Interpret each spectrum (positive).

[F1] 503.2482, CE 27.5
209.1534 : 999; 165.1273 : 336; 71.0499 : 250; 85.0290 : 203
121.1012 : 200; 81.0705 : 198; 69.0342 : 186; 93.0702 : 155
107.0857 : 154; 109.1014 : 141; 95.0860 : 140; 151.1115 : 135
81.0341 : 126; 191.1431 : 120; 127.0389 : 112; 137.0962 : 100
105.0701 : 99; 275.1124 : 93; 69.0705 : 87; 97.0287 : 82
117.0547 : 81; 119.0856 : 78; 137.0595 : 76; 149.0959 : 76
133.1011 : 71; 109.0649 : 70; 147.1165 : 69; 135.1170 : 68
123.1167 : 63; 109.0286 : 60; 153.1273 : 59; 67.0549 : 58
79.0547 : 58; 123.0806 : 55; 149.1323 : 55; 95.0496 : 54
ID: Fragments: 209.1534 C13H21O2+, 165.1273 C11H17O+, 121.1012 C9H13+, 85.0290 C4H5O2+, 81.0705 C6H9+, 71.0499 C4H7O+. Ion C24H39O11+, likely [M+H]+ of C24H38O11; structure open. (p = 0.93).

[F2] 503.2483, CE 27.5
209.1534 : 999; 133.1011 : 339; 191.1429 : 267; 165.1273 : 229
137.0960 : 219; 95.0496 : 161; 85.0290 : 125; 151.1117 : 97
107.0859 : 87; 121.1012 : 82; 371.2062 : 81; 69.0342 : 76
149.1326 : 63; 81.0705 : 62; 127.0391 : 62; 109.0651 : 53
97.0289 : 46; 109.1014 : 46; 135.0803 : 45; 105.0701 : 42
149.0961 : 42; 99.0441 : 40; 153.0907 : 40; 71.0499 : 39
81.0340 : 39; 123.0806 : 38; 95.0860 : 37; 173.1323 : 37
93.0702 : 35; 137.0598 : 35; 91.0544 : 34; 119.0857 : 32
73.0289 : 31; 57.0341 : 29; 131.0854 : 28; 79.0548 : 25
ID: Peaks explained: 209.1534 C13H21O2+, 191.1429 C13H19O+, 165.1273 C11H17O+, 137.0960 C9H13O+, 133.1011 C10H13+, 95.0496 C6H7O+. Ion C24H39O11+, likely [M+H]+ of C24H38O11; structure open. Class: Fatty Acyls. (p = 0.94).
Structure candidates for C24H38O11 [M+H]+, most likely first: CC1=C(C=CC(C)OC2OC(COC3OCC(O)C(O)C3O)C(O)C(O)C2O)C(C)(C)CC(=O)C1 25%; CC1=CC(=O)CC(C)(C)C1C=CC(C)OC1OC(COC2OC(CO)C(O)C2O)C(O)C(O)C1O 7%; CC1=C(C=CC(C)OC2OC(CO)C(O)C(O)C2OC2OCC(O)(CO)C2O)C(C)(C)CC(=O)C1 5%; 3-Oxo-alpha-ionol 9-[apiosyl-(1->6)-glucoside], CC1=CC(=O)CC(C)(C)C1C=CC(C)OC1OC(COC2OCC(O)(CO)C2O)C(O)C(O)C1O 3%; other 60%

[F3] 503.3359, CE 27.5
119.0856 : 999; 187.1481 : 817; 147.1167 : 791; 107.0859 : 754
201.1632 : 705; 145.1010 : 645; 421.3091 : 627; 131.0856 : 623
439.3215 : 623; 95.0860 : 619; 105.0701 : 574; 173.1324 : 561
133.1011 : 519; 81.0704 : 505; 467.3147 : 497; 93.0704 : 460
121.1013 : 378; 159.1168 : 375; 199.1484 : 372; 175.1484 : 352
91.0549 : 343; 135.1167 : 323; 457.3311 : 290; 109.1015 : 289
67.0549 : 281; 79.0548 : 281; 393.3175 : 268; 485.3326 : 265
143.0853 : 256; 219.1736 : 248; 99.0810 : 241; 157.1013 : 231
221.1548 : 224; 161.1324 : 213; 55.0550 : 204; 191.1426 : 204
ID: Assigned ions: 187.1481 C14H19+, 147.1167 C11H15+, 119.0856 C9H11+. Ion C30H47O6+, likely [M+H]+ of C30H46O6; structure open. (p = 0.85).

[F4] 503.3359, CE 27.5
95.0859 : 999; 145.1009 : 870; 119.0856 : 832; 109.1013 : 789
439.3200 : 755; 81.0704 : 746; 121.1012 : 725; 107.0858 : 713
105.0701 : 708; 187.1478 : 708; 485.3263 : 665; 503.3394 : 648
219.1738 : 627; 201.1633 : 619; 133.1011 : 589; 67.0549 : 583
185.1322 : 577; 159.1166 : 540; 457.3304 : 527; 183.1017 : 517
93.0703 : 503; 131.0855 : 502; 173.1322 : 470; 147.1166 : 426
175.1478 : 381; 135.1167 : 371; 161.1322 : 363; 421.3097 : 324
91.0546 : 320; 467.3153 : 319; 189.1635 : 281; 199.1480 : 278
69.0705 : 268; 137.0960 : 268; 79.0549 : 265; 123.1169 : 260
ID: Assigned ions: 439.3200 C29H43O3+, 145.1009 C11H13+, 119.0856 C9H11+, 109.1013 C8H13+, 95.0859 C7H11+, 81.0704 C6H9+. Composition C30H47O6+; not identified further. (p = 1.00).

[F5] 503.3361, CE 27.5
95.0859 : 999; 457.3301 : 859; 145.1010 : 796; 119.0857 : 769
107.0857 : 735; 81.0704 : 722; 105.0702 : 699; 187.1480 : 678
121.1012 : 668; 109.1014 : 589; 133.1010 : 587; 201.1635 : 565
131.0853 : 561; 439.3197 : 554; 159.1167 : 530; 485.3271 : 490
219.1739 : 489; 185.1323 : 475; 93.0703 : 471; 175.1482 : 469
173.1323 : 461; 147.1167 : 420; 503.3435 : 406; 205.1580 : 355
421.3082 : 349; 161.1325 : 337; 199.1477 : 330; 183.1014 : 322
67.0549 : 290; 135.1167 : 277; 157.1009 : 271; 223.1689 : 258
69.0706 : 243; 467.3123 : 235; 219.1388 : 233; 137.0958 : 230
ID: Peaks explained: 457.3301 C29H45O4+, 145.1010 C11H13+, 95.0859 C7H11+. Composition C30H47O6+; not identified further. (p = 1.00).

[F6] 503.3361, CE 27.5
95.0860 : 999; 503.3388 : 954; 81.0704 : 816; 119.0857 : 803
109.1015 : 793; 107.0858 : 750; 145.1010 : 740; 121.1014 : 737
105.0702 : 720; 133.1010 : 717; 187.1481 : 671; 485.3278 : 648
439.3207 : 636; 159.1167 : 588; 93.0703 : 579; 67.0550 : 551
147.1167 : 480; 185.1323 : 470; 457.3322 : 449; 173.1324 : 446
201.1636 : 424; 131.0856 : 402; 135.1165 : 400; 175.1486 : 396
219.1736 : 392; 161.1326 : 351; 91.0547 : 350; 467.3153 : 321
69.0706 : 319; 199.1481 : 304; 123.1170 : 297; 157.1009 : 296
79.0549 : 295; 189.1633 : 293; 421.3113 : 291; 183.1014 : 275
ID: Peaks explained: 119.0857 C9H11+, 109.1015 C8H13+, 95.0860 C7H11+, 81.0704 C6H9+. Composition C30H47O6+; not identified further. (p = 1.00).

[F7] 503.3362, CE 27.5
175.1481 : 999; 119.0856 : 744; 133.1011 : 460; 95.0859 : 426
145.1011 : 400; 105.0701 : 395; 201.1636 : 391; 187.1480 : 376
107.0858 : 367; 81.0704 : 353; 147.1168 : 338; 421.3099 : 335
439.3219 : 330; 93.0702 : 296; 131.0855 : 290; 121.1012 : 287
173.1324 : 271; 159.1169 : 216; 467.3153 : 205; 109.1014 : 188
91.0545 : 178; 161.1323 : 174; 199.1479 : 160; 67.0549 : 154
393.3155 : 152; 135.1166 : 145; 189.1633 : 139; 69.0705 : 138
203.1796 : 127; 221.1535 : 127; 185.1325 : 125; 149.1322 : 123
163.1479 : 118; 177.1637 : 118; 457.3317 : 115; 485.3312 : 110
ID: Peaks explained: 175.1481 C13H19+, 145.1011 C11H13+, 133.1011 C10H13+, 119.0856 C9H11+, 105.0701 C8H9+, 95.0859 C7H11+. Composition C30H47O6+; not identified further. (p = 1.00).

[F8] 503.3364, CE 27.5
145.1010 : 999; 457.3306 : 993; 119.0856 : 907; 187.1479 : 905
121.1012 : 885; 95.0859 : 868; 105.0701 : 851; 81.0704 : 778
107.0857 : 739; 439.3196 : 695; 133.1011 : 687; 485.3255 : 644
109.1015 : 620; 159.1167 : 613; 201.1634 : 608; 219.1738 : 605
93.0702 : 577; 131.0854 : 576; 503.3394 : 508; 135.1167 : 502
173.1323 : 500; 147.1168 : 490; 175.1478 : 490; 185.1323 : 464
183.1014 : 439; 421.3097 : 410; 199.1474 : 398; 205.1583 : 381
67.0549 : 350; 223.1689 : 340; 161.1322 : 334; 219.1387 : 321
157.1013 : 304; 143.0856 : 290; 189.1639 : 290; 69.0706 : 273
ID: Main product ions: 457.3306 C29H45O4+, 187.1479 C14H19+, 145.1010 C11H13+, 119.0856 C9H11+. Ion C30H47O6+, likely [M+H]+ of C30H46O6; structure open. (p = 0.85).

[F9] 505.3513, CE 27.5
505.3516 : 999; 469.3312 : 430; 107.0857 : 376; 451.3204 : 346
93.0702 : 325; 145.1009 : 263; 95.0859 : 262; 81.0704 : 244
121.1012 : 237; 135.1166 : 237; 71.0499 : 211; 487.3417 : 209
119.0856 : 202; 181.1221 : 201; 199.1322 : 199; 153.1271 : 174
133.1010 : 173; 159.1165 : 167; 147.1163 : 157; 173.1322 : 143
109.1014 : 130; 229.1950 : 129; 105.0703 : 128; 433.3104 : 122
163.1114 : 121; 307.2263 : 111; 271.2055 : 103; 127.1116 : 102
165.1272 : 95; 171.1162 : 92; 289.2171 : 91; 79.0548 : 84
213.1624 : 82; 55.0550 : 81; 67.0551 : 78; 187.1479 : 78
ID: Peaks explained: 469.3312 C30H45O4+, 451.3204 C30H43O3+, 145.1009 C11H13+, 107.0857 C8H11+, 95.0859 C7H11+, 93.0702 C7H9+. Composition C30H49O6+; not identified further. (p = 0.99).

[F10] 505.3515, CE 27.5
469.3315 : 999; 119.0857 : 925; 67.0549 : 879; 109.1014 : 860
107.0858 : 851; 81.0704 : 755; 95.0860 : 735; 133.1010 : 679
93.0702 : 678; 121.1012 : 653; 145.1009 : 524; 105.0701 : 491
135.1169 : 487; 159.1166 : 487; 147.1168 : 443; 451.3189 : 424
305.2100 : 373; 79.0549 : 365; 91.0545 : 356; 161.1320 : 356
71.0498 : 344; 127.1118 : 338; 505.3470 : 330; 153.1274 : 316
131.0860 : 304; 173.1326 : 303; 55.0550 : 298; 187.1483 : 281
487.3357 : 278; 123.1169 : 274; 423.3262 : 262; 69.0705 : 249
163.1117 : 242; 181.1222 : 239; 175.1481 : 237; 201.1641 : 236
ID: Assigned ions: 469.3315 C30H45O4+, 119.0857 C9H11+, 109.1014 C8H13+, 107.0858 C8H11+, 81.0704 C6H9+, 67.0549 C5H7+. Composition C30H49O6+; not identified further. (p = 1.00).

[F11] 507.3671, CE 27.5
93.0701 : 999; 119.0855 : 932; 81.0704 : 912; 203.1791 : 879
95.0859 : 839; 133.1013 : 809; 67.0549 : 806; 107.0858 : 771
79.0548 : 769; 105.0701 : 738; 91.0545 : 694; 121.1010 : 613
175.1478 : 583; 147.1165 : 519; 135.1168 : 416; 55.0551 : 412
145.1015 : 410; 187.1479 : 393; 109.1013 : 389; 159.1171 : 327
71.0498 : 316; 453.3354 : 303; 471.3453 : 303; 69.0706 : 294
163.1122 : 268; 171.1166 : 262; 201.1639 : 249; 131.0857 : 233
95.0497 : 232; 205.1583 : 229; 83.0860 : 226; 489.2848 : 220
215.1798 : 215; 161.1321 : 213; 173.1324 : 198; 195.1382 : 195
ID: Assigned ions: 203.1791 C15H23+, 133.1013 C10H13+, 119.0855 C9H11+, 95.0859 C7H11+, 93.0701 C7H9+, 81.0704 C6H9+. Composition C30H51O6+; not identified further. (p = 1.00).

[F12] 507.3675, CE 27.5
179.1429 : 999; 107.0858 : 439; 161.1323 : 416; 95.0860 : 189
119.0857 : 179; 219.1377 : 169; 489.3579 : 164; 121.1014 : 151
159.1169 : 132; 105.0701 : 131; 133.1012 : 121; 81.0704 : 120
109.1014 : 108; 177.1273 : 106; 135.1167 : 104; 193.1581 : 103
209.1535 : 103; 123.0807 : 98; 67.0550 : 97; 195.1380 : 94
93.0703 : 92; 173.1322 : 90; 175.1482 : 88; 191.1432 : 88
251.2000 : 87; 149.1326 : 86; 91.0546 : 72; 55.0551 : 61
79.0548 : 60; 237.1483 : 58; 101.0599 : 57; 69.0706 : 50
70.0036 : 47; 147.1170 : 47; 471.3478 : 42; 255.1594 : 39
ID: Peaks explained: 179.1429 C12H19O+, 161.1323 C12H17+, 107.0858 C8H11+. Composition C30H51O6+; not identified further. (p = 0.99).

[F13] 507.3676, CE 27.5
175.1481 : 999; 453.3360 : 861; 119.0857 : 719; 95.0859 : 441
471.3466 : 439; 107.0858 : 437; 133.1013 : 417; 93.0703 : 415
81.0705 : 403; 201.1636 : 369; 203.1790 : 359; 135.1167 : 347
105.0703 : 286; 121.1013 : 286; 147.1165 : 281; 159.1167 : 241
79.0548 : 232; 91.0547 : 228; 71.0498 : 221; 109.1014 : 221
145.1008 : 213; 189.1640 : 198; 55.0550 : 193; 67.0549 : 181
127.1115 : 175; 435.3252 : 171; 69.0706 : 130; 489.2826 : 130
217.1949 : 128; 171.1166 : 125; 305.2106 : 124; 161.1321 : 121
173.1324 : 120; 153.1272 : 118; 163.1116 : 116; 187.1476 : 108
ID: Peaks explained: 471.3466 C30H47O4+, 453.3360 C30H45O3+, 175.1481 C13H19+, 119.0857 C9H11+, 107.0858 C8H11+, 95.0859 C7H11+. Composition C30H51O6+; not identified further. Class: Steroids and steroid derivatives. (p = 1.00).

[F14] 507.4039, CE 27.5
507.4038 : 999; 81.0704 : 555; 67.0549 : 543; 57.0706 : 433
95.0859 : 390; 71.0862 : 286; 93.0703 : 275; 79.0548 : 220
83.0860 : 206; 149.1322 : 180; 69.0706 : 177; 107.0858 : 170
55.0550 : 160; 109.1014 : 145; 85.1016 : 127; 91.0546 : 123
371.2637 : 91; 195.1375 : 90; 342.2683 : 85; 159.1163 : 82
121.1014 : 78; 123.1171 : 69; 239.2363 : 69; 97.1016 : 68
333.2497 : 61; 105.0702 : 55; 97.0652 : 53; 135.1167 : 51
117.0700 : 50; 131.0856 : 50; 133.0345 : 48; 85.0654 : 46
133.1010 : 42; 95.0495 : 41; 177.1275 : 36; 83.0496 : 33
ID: Tentative composition C31H55O5+.

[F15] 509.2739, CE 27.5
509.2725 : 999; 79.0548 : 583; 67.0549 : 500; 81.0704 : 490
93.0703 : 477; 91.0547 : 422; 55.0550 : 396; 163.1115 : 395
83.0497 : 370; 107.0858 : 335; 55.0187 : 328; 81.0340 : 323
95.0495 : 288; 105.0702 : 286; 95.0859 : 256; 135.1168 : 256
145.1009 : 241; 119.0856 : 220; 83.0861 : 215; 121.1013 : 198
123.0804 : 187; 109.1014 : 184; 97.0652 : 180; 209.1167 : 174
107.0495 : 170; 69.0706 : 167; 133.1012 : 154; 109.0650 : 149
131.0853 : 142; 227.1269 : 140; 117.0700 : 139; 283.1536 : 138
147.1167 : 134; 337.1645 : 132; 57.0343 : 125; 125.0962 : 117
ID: Main product ions: 79.0548 C6H7+, 67.0549 C5H7+. Composition C27H41O9+; not identified further. (p = 0.93).

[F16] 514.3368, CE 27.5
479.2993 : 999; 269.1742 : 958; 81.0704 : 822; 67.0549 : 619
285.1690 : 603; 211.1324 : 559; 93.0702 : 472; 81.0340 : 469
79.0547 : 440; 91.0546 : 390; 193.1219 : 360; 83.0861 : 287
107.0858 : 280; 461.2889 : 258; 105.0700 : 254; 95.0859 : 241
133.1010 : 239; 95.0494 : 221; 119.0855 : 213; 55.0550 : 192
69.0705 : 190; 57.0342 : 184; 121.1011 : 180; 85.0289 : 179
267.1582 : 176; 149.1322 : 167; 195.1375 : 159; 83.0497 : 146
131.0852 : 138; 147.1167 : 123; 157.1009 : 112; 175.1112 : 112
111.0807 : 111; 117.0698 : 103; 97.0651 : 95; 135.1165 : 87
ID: Fragment formulas: 479.2993 C27H43O7+, 269.1742 C15H25O4+, 81.0704 C6H9+, 67.0549 C5H7+. Ion C27H48NO8+, likely [M+NH4]+ of C27H44O8; structure open. (p = 0.97).

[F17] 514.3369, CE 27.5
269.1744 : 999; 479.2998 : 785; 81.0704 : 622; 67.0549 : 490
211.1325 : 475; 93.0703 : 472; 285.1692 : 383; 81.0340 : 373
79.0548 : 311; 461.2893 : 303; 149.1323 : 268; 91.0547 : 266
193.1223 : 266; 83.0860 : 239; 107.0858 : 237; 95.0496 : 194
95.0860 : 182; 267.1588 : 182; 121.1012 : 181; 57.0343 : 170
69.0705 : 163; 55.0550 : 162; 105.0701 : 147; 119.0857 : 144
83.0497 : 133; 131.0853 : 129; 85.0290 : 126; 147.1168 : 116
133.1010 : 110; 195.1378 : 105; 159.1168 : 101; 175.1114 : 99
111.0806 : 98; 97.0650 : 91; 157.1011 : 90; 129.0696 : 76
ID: Ion C27H48NO8+, likely [M+NH4]+ of C27H44O8; structure open. (p = 0.97).

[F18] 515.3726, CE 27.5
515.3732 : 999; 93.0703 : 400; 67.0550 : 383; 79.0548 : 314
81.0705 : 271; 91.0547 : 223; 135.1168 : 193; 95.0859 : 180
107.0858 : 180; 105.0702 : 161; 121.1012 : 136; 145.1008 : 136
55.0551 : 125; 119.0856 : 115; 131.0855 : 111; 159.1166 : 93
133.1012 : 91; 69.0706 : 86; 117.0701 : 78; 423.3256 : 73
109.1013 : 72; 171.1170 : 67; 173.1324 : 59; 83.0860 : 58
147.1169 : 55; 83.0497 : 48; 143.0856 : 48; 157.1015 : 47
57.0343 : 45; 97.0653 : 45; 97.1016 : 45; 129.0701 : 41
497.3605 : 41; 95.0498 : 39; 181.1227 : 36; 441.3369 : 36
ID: Assigned ions: 93.0703 C7H9+, 81.0705 C6H9+, 79.0548 C6H7+, 67.0550 C5H7+. Composition C32H51O5+; not identified further. (p = 0.99).

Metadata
Source given for the study: Quercus aliena var. acutiserrata
Mass spectrometer: Q Exactive
Dataset: Reference metabolome of Quercus aliena var. acutiserrata, several tissues, redundant spectra removed
